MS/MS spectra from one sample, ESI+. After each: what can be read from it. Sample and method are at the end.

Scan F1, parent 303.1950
>60%: 303.1941 [C19H27O3+ (precursor)]	285.1854 [C19H25O2+ (H2O lost)]. 25-60%: 239.1757. 5-25%: 286.1927	258.1601	257.1543 [C17H21O2+ (C2H6O lost)]	249.1099	211.1484 [C16H19+ (C3H8O3 lost)]	185.1358	175.0746 [C11H11O2+].
What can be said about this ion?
Composition C19H27O3+; not identified further. Confidence 0.94. It comes off at 156 s.

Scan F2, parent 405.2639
>60%: 405.2641 [C24H37O5+ (precursor)]. 25-60%: 369.2423 [C24H33O3+ (2 H2O lost)]. 5-25%: 387.2565	370.2451	351.2311 [C24H31O2+ (3 H2O lost)]	333.2220 [C24H29O+ (H8O4 lost)]. <5%: 323.2400	241.1536	227.1456	209.1296 [C16H17+].
Which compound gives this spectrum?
Composition C24H37O5+; not identified further. Confidence 1.00. It comes off at 204 s.

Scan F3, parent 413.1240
>60%: 136.0589 [C4H10NO4+]. 25-60%: 413.1255 [C15H21N6O6S+ (precursor)]. 5-25%: 278.0756 [C12H12N3O5+]	260.0591	242.0447	218.0456	162.0248	130.0457	97.0233. <5%: 137.0581.
Identity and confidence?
C15H21N6O6S+; most likely C15H20N6O6S as [M+H]+. No structure assigned. Likely class: 5'-deoxyribonucleosides. Confidence 0.94. It comes off at 48 s.
Ranked candidates for C15H20N6O6S [M+H]+: CC(=O)NC(CSCC1OC(n2cnc3c(N)ncnc32)C(O)C1O)C(=O)O (in silico): 0.21; not listed: 0.79

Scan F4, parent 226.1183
>60%: 226.1187 [C10H16N3O3+ (precursor)]	151.0371. 25-60%: 208.1056 [C10H14N3O2+ (H2O lost)]. 5-25%: 209.1077	209.0811	181.9502	180.1121 [C9H14N3O+ (CH2O2 lost)]	161.1068	152.0445 [C6H6N3O2+ (C4H10O lost)]	148.0331.
Which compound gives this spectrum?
Level 4: C10H15N3O3 | [M+H]+. It comes off at 115 s.

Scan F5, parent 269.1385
>60%: 209.1142 [C12H17O3+ (C2H4O2 lost)]. 25-60%: 251.1235. 5-25%: 210.1201. <5%: 252.1059	251.2422	246.1087	212.1702	211.1205	197.1359	139.0698.
What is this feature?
Composition C14H21O5+; not identified further. Another ion of the same compound would help confirm this. Confidence 0.93. It comes off at 205 s.

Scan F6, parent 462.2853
>60%: 426.2650 [C26H36NO4+ (2 H2O lost)]. 25-60%: 444.2691 [C26H38NO5+ (H2O lost)]	427.2714	351.2298 [C24H31O2+]	333.2210 [C24H29O+]	209.1315 [C16H17+]. 5-25%: 352.2383	334.2231	315.2127	289.2188.
Annotation?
Composition C26H40NO6+; not identified further. Likely class: Steroids and steroid derivatives. Confidence 1.00. It comes off at 190 s.

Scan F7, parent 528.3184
>60%: 299.2364 [C21H31O+]. 25-60%: 317.2449 [C21H33O2+]. 5-25%: 493.2885	357.2368	335.2620	318.2482	300.2418	281.2409	271.2388 [C20H31+]	257.2228 [C19H29+].
Which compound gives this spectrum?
Composition C27H46NO9+; not identified further. Another ion of the same compound would help confirm this. Confidence 0.94. It comes off at 211 s.

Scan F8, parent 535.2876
>60%: 535.2873 [C27H44NaO9+ (precursor)]	359.2552 [C21H36NaO3+]. 5-25%: 377.2707 [C23H37O4+]	361.2712	360.2618	357.2776	258.2308. <5%: 401.2654	361.2354	358.2840.
Best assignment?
Ion formula probably C27H44NaO9+. Confidence 0.80. It comes off at 203 s.

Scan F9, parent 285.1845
>60%: 285.1861 [C19H25O2+ (precursor)]. 5-25%: 267.1731 [C19H23O+ (H2O lost)]	240.1848	239.1802 [C18H23+ (CH2O2 lost)]	229.1195 [C15H17O2+ (C4H8 lost)]	183.1142 [C14H15+]	145.0997 [C11H13+]	131.0837 [C10H11+]	107.0821. <5%: 211.1543.
What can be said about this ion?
Composition C19H25O2+; not identified further. Confidence 0.99. It comes off at 156 s.

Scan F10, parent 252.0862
>60%: 177.0536 [C10H9O3+ (C2H5NO2 lost)]. 5-25%: 178.0567	145.0264 [C9H5O2+]. <5%: 149.0566	117.0301.
What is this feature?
Composition C12H14NO5+; not identified further. Confidence 0.99. It comes off at 143 s.

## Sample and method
Species: Homo sapiens
Acquired on: maXis
Sample: clinical group: healthy; material: urine
Dataset: DrugMetabolism
Keywords: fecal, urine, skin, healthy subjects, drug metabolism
